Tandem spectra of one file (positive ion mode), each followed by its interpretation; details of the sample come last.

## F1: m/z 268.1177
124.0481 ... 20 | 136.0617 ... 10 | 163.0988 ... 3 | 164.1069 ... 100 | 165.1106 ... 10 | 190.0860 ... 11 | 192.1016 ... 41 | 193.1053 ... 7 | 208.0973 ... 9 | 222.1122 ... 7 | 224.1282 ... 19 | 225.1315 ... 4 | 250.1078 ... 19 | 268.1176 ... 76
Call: C13H18NO5+; most likely C13H17NO5 as [M+H]+. No structure assigned. Retention 0.4 min.
Fragment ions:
- 164.1069 C10H14NO+ (C3H4O4 lost)
- 190.0860 C11H12NO2+ (C2H6O3 lost)
- 192.1016 C11H14NO2+ (C2H4O3 lost)
- 208.0973 C11H14NO3+ (C2H4O2 lost)
- 222.1122 C12H16NO3+ (CH2O2 lost)
- 224.1282 C12H18NO3+ (CO2 lost)
- 250.1078 C13H16NO4+ (H2O lost)
- 268.1176 precursor

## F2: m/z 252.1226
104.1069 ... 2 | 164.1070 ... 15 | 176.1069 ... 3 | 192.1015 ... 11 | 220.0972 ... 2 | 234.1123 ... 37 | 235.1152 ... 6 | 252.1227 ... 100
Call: C13H18NO4+; most likely C13H17NO4 as [M+H]+. No structure assigned. Retention 0.4 min.
Fragment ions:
- 104.1069 C5H14NO+ (C8H4O3 lost)
- 164.1070 C10H14NO+ (C3H4O3 lost)
- 176.1069 C11H14NO+ (C2H4O3 lost)
- 192.1015 C11H14NO2+ (C2H4O2 lost)
- 220.0972 C12H14NO3+ (CH4O lost)
- 234.1123 C13H16NO3+ (H2O lost)
- 252.1227 precursor
Structure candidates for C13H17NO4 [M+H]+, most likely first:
- 5% methyl 2-hydroxy-2-(3-morpholin-4-ylphenyl)acetate, COC(=O)C(O)c1cccc(N2CCOCC2)c1
- 5% methyl 2-hydroxy-2-(2-morpholin-4-ylphenyl)acetate, COC(=O)C(O)c1ccccc1N1CCOCC1
- 90% something else

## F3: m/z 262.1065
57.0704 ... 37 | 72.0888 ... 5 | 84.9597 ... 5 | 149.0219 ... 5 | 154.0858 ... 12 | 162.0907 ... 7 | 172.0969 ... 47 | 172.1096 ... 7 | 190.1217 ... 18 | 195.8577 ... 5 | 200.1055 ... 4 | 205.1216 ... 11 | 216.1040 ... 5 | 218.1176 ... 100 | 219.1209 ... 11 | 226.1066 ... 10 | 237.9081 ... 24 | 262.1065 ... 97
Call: C14H16NO4+; most likely C14H15NO4 as [M+H]+. No structure assigned. Retention 0.4 min.
Fragment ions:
- 57.0704 C4H9+
- 154.0858 C8H12NO2+ (C6H4O2 lost)
- 162.0907 C10H12NO+ (C4H4O3 lost)
- 190.1217 C12H16NO+ (C2O3 lost)
- 218.1176 C13H16NO2+ (CO2 lost)
- 262.1065 precursor
Structure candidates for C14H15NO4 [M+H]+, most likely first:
- 49% C=C1CCn2c1cc1c(c2=O)COC(=O)C1(O)CC
- 6% CCC1(C)C(=O)OCc2c1cc1n(c2=O)CCC1=O
- 45% something else

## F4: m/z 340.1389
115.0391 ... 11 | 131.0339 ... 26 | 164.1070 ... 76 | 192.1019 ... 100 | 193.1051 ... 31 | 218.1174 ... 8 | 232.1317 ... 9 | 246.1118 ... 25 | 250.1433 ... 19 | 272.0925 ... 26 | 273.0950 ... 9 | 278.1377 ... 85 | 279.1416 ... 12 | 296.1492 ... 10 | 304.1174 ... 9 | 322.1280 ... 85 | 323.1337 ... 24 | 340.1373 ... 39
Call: Tentative composition C16H22NO7+. Retention 0.4 min.
Fragment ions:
- 115.0391 C5H7O3+
- 131.0339 C5H7O4+
- 164.1070 C10H14NO+ (C6H8O6 lost)
- 192.1019 C11H14NO2+ (C5H8O5 lost)
- 218.1174 C13H16NO2+ (C3H6O5 lost)
- 246.1118 C14H16NO3+ (C2H6O4 lost)
- 250.1433 C14H20NO3+ (C2H2O4 lost)
- 272.0925 C15H14NO4+ (CH8O3 lost)
- 278.1377 C15H20NO4+ (CH2O3 lost)
- 296.1492 C15H22NO5+ (CO2 lost)
- 304.1174 C16H18NO5+ (2 H2O lost)
- 322.1280 C16H20NO6+ (H2O lost)
- 340.1373 precursor

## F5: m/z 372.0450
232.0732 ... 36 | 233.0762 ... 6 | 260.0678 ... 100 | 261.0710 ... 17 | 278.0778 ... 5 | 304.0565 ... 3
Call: No annotation. Retention 0.5 min.

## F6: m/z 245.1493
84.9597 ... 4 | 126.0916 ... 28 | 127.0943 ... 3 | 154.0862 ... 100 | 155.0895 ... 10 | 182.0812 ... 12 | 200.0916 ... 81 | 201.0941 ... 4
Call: Composition C11H21N2O4+; not identified further. Retention 0.6 min.
Fragment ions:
- 126.0916 C7H12NO+ (C4H9NO3 lost)
- 154.0862 C8H12NO2+ (C3H9NO2 lost)
- 182.0812 C9H12NO3+ (C2H9NO lost)
- 200.0916 C9H14NO4+ (C2H7N lost)

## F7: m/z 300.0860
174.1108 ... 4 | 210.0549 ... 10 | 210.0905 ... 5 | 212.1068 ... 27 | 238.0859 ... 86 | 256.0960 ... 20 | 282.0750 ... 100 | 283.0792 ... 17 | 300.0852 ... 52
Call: Composition C16H14NO5+; not identified further. Retention 1.0 min.
Fragment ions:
- 210.0549 C13H8NO2+ (C3H6O3 lost)
- 210.0905 C14H12NO+ (C2H2O4 lost)
- 212.1068 C14H14NO+ (C2O4 lost)
- 238.0859 C15H12NO2+ (CH2O3 lost)
- 256.0960 C15H14NO3+ (CO2 lost)
- 282.0750 C16H12NO4+ (H2O lost)
- 300.0852 precursor

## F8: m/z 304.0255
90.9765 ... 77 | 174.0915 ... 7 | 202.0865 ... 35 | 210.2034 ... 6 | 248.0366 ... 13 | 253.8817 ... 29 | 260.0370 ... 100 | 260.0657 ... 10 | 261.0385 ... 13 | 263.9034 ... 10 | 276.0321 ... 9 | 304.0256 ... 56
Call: No confident match or formula. Retention 1.1 min.

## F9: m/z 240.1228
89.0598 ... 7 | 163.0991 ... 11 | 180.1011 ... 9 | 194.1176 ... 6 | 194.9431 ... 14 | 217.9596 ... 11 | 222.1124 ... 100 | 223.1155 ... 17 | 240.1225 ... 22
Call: C12H18NO4+; most likely C12H17NO4 as [M+H]+. No structure assigned. Retention 1.6 min.
Fragment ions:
- 89.0598 C4H9O2+ (C8H9NO2 lost)
- 163.0991 C10H13NO+•
- 180.1011 C10H14NO2+ (C2H4O2 lost)
- 194.1176 C11H16NO2+ (CH2O2 lost)
- 222.1124 C12H16NO3+ (H2O lost)
- 240.1225 precursor

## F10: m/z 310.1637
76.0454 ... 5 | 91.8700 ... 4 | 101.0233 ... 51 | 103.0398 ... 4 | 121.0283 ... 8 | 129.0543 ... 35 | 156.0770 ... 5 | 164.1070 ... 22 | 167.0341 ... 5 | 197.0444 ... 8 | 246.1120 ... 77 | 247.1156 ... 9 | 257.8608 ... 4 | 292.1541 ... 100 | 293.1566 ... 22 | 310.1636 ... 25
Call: Composition C16H24NO5+; not identified further. Retention 1.6 min.
Fragment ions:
- 101.0233 C4H5O3+
- 103.0398 C4H7O3+
- 121.0283 C7H5O2+ (C9H19NO3 lost)
- 129.0543 C6H9O3+ (C10H15NO2 lost)
- 164.1070 C10H14NO+ (C6H10O4 lost)
- 167.0341 C8H7O4+ (C8H17NO lost)
- 197.0444 C9H9O5+ (C7H15N lost)
- 246.1120 C14H16NO3+ (C2H8O2 lost)
- 292.1541 C16H22NO4+ (H2O lost)
- 310.1636 precursor

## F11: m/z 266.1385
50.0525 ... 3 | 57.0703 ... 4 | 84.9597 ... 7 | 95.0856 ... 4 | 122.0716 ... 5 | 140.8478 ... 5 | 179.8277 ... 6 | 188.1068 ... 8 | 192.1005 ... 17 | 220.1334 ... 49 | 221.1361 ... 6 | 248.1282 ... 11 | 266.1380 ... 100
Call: Composition C14H20NO4+; not identified further. Retention 1.6 min.
Fragment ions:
- 57.0703 C4H9+
- 95.0856 C7H11+ (C7H9NO4 lost)
- 122.0716 C8H10O+•
- 188.1068 C12H14NO+ (C2H6O3 lost)
- 220.1334 C13H18NO2+ (CH2O2 lost)
- 248.1282 C14H18NO3+ (H2O lost)
- 266.1380 precursor

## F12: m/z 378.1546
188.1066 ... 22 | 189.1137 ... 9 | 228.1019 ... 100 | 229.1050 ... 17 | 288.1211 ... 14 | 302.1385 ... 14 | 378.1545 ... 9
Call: Unassigned. Retention 1.8 min.

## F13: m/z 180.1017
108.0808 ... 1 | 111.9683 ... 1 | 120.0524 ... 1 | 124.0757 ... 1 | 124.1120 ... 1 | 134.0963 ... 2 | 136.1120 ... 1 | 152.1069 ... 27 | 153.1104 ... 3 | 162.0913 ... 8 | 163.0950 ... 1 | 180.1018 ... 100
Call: Composition C10H14NO2+; not identified further. Retention 1.8 min.
Fragment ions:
- 124.0757 C7H10NO+ (C3H4O lost)
- 134.0963 C9H12N+ (CH2O2 lost)
- 136.1120 C9H14N+ (CO2 lost)
- 152.1069 C9H14NO+ (CO lost)
- 162.0913 C10H12NO+ (H2O lost)
- 180.1018 precursor

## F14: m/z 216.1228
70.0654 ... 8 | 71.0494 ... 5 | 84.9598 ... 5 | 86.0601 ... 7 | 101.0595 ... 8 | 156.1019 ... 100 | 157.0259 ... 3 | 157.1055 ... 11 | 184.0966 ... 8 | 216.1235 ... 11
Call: C10H18NO4+; most likely C10H17NO4 as [M+H]+. No structure assigned. Retention 1.9 min.
Fragment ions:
- 70.0654 C4H8N+ (C6H10O4 lost)
- 71.0494 C4H7O+ (C6H11NO3 lost)
- 86.0601 C4H8NO+ (C6H10O3 lost)
- 101.0595 C5H9O2+ (C5H9NO2 lost)
- 156.1019 C8H14NO2+ (C2H4O2 lost)
- 184.0966 C9H14NO3+ (CH4O lost)
- 216.1235 precursor

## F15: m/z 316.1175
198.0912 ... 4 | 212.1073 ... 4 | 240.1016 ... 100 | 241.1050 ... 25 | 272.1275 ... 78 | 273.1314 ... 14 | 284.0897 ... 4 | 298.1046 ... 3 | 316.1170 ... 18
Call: Tentative composition C17H18NO5+. Retention 1.9 min.
Fragment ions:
- 212.1073 C14H14NO+ (C3H4O4 lost)
- 240.1016 C15H14NO2+ (C2H4O3 lost)
- 272.1275 C16H18NO3+ (CO2 lost)
- 316.1170 precursor

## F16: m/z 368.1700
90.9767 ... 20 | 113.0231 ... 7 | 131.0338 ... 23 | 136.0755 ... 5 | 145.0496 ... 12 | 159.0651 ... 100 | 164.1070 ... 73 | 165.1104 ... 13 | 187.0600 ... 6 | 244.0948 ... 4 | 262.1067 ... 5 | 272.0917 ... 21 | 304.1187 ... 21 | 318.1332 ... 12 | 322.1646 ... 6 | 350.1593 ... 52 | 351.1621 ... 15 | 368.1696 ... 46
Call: C18H26NO7+; most likely C18H25NO7 as [M+H]+. No structure assigned. Retention 2.0 min.
Fragment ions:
- 113.0231 C5H5O3+
- 131.0338 C5H7O4+
- 136.0755 C8H10NO+
- 145.0496 C6H9O4+
- 159.0651 C7H11O4+
- 164.1070 C10H14NO+
- 187.0600 C8H11O5+ (C10H15NO2 lost)
- 262.1067 C14H16NO4+ (C4H10O3 lost)
- 272.0917 C15H14NO4+ (C3H12O3 lost)
- 304.1187 C16H18NO5+ (C2H8O2 lost)
- 318.1332 C17H20NO5+ (CH6O2 lost)
- 322.1646 C17H24NO5+ (CH2O2 lost)
- 350.1593 C18H24NO6+ (H2O lost)
- 368.1696 precursor

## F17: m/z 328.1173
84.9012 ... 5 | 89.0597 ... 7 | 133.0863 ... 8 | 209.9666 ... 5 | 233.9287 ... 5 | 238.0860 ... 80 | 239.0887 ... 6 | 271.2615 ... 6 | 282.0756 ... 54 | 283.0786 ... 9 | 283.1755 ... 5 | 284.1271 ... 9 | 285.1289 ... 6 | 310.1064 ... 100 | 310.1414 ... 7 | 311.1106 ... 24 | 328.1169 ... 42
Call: C18H18NO5+; most likely C18H17NO5 as [M+H]+. No structure assigned. Retention 2.1 min.
Fragment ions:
- 238.0860 C15H12NO2+ (C3H6O3 lost)
- 282.0756 C16H12NO4+ (C2H6O lost)
- 284.1271 C17H18NO3+ (CO2 lost)
- 310.1064 C18H16NO4+ (H2O lost)
- 328.1169 precursor

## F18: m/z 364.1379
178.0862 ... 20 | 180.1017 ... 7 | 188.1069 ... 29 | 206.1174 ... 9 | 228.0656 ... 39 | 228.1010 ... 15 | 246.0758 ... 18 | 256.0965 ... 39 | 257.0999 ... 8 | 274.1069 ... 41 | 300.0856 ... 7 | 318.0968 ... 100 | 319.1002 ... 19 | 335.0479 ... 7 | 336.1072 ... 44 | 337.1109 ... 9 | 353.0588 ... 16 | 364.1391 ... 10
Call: C18H22NO7+; most likely C18H21NO7 as [M+H]+. No structure assigned. Retention 2.2 min.
Fragment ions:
- 178.0862 C10H12NO2+ (C8H10O5 lost)
- 180.1017 C10H14NO2+ (C8H8O5 lost)
- 188.1069 C12H14NO+ (C6H8O6 lost)
- 206.1174 C12H16NO2+ (C6H6O5 lost)
- 228.0656 C13H10NO3+ (C5H12O4 lost)
- 228.1010 C14H14NO2+ (C4H8O5 lost)
- 246.0758 C13H12NO4+ (C5H10O3 lost)
- 256.0965 C15H14NO3+ (C3H8O4 lost)
- 274.1069 C15H16NO4+ (C3H6O3 lost)
- 300.0856 C16H14NO5+ (C2H8O2 lost)
- 318.0968 C16H16NO6+ (C2H6O lost)
- 336.1072 C16H18NO7+ (C2H4 lost)
- 364.1391 precursor

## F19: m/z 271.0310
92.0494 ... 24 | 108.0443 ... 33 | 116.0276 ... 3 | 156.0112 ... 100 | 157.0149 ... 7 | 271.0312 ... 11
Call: Putatively sulfamethizole (C9H10N4O2S2, [M+H]+): Cc1nnc(NS(=O)(=O)c2ccc(N)cc2)s1. Retention 2.2 min.
Fragment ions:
- 92.0494 C6H6N+ from *c1ccc(N)cc1
- 108.0443 C6H6NO+ (C3H5N3OS2 lost)
- 116.0276 C3H6N3S+ (C6H5NO2S lost)
- 156.0112 C6H6NO2S+ from *S(=O)(=O)c1ccc(N)cc1
- 271.0312 precursor

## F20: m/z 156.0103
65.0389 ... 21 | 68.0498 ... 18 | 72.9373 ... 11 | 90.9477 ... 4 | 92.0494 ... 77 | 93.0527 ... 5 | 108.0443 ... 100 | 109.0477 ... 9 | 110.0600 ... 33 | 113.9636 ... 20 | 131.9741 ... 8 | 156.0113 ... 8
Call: [M+H-H2O]+ of C6H7NO3S: Sulfanilic acid, Nc1ccc(S(=O)(=O)O)cc1. Retention 2.2 min.
Fragment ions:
- 65.0389 C5H5+ (CHNO2S lost)
- 68.0498 C4H6N+ (C2O2S lost)
- 92.0494 C6H6N+ from *c1ccc(N)cc1
- 108.0443 C6H6NO+ (OS lost)
- 113.9636 C3NO2S+ (C3H6 lost)
- 156.0113 precursor
Structure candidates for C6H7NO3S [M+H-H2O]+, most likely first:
- 97% Sulfanilic acid, Nc1ccc(S(=O)(=O)O)cc1
- 3% something else

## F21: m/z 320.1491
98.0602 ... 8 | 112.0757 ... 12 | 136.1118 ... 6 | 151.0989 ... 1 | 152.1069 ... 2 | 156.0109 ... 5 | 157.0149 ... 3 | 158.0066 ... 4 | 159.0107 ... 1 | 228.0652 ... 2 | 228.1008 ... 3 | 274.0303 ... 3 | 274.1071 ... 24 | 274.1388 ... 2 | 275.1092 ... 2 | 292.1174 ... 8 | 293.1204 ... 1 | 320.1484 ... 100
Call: C17H22NO5+; most likely C17H21NO5 as [M+H]+. No structure assigned. Retention 2.2 min.
Fragment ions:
- 98.0602 C5H8NO+
- 112.0757 C6H10NO+
- 136.1118 C9H14N+ (C8H8O5 lost)
- 152.1069 C9H14NO+ (C8H8O4 lost)
- 228.1008 C14H14NO2+ (C3H8O3 lost)
- 274.1071 C15H16NO4+ (C2H6O lost)
- 292.1174 C15H18NO5+ (C2H4 lost)
- 320.1484 precursor

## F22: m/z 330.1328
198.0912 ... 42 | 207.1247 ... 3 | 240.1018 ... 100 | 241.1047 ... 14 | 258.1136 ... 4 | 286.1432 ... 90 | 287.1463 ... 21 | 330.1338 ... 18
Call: C18H20NO5+; most likely C18H19NO5 as [M+H]+. No structure assigned. Retention 2.3 min.
Fragment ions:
- 198.0912 C13H12NO+ (C5H8O4 lost)
- 240.1018 C15H14NO2+ (C3H6O3 lost)
- 258.1136 C15H16NO3+ (C3H4O2 lost)
- 286.1432 C17H20NO3+ (CO2 lost)
- 330.1338 precursor

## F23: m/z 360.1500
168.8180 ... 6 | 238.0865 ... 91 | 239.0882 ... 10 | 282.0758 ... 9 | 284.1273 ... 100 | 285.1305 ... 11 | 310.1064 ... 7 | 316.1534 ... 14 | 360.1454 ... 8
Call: Not annotated. Retention 2.3 min.

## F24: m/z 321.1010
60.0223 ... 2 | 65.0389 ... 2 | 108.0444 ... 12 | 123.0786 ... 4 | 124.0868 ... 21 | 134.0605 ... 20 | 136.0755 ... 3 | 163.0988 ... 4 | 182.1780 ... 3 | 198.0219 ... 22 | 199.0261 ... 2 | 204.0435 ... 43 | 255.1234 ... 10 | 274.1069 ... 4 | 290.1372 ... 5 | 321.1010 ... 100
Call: [M+H]+ of C14H16N4O3S. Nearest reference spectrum N4-Acetylsulfamethazine, CC(O)=Nc1ccc(S(=O)(=O)Nc2nc(C)cc(C)n2)cc1; the fit is partial, so an isomer is as likely. Retention 2.3 min.
Fragment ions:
- 123.0786 C6H9N3+•
- 124.0868 C6H10N3+ (C8H7NO3S lost)
- 134.0605 C8H8NO+ (C6H9N3O2S lost)
- 136.0755 C8H10NO+ (C6H7N3O2S lost)
- 198.0219 C8H8NO3S+ (C6H9N3 lost)
- 204.0435 C6H10N3O3S+ (C8H7N lost)
- 255.1234 C14H15N4O+ (H2O2S lost)
- 321.1010 precursor

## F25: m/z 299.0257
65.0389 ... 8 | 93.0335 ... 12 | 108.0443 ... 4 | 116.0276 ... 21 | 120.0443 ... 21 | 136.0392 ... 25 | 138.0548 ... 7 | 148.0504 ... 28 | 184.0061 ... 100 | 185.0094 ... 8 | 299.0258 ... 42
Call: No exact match. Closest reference: sulfamethizole, Cc1nnc(NS(=O)(=O)c2ccc(N)cc2)s1 ([M+H]+ 271.0318), shifted by +27.9949 (+CO). 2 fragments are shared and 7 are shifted. So [M+H]+ of C10H10N4O3S2. The formula is firmer than the structure. Retention 2.4 min.
Fragment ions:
- 65.0389 C5H5+
- 93.0335 C6H5O+
- 108.0443 C6H6NO+ (C4H5N3O2S2 lost)
- 116.0276 C3H6N3S+ (C7H5NO3S lost)
- 120.0443 C7H6NO+ (C3H5N3O2S2 lost)
- 136.0392 C7H6NO2+ (C3H5N3OS2 lost)
- 138.0548 C7H8NO2+ (C3H3N3OS2 lost)
- 148.0504 C7H6N3O+ (C3H5NO2S2 lost)
- 184.0061 C7H6NO3S+ (C3H5N3S lost)
- 299.0258 precursor

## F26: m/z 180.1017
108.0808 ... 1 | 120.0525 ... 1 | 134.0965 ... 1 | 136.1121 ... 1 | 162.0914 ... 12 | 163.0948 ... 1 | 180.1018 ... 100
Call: C10H14NO2+; most likely C10H13NO2 as [M+H]+. No structure assigned. Retention 2.5 min.
Fragment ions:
- 108.0808 C7H10N+ (C3H4O2 lost)
- 134.0965 C9H12N+ (CH2O2 lost)
- 136.1121 C9H14N+ (CO2 lost)
- 162.0914 C10H12NO+ (H2O lost)
- 180.1018 precursor

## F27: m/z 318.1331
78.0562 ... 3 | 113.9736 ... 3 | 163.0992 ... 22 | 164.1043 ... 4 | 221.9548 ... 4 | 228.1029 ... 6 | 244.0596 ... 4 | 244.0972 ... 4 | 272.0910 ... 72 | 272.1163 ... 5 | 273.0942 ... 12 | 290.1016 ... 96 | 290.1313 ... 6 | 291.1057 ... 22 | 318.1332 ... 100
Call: C17H20NO5+; most likely C17H19NO5 as [M+H]+. No structure assigned. Retention 2.5 min.
Fragment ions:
- 163.0992 C10H13NO+•
- 228.1029 C14H14NO2+ (C3H6O3 lost)
- 244.0596 C13H10NO4+ (C4H10O lost)
- 244.0972 C14H14NO3+ (C3H6O2 lost)
- 272.0910 C15H14NO4+ (C2H6O lost)
- 290.1016 C15H16NO5+ (C2H4 lost)
- 318.1332 precursor

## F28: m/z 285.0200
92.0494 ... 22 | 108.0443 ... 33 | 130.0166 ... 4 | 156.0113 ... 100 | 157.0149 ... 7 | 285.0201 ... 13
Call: Sulfachloropyridazine, C10H9ClN4O2S, [M+H]+, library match (level 2). SMILES Nc1ccc(S(=O)(=O)Nc2ccc(Cl)nn2)cc1 Ambiguous: Sulfaclozine (Nc1ccc(S(=O)(=O)Nc2cncc(Cl)n2)cc1) fits too. Retention 2.5 min.
Fragment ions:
- 92.0494 C6H6N+ (C4H4ClN3O2S lost)
- 108.0443 C6H6NO+ (C4H4ClN3OS lost)
- 130.0166 C4H5ClN3+ (C6H5NO2S lost)
- 156.0113 C6H6NO2S+ (C4H4ClN3 lost)
- 285.0201 precursor

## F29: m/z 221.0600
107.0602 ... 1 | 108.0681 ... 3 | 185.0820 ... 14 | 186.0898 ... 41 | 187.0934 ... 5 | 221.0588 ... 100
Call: C10H10ClN4+; most likely C10H9ClN4 as [M+H]+. No structure assigned. Retention 2.5 min.
Fragment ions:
- 185.0820 C10H9N4+ (HCl lost)
- 186.0898 C10H10N4+•
- 221.0588 precursor
Structure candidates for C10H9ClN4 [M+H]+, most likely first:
- 29% 4-N-(6-chloropyridazin-3-yl)benzene-1,4-diamine, Nc1ccc(Nc2ccc(Cl)nn2)cc1
- 4% 4-N-(5-chloropyrimidin-2-yl)benzene-1,4-diamine, Nc1ccc(Nc2ncc(Cl)cn2)cc1
- 3% Nc1ccc(Nc2nccc(Cl)n2)cc1 (in silico)
- 64% something else

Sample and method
Instrument: Q Exactive
Preparation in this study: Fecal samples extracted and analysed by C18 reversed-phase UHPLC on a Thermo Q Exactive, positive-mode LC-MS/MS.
Run type: standard
Material: standard mix
Dataset: ONR MouseStudy
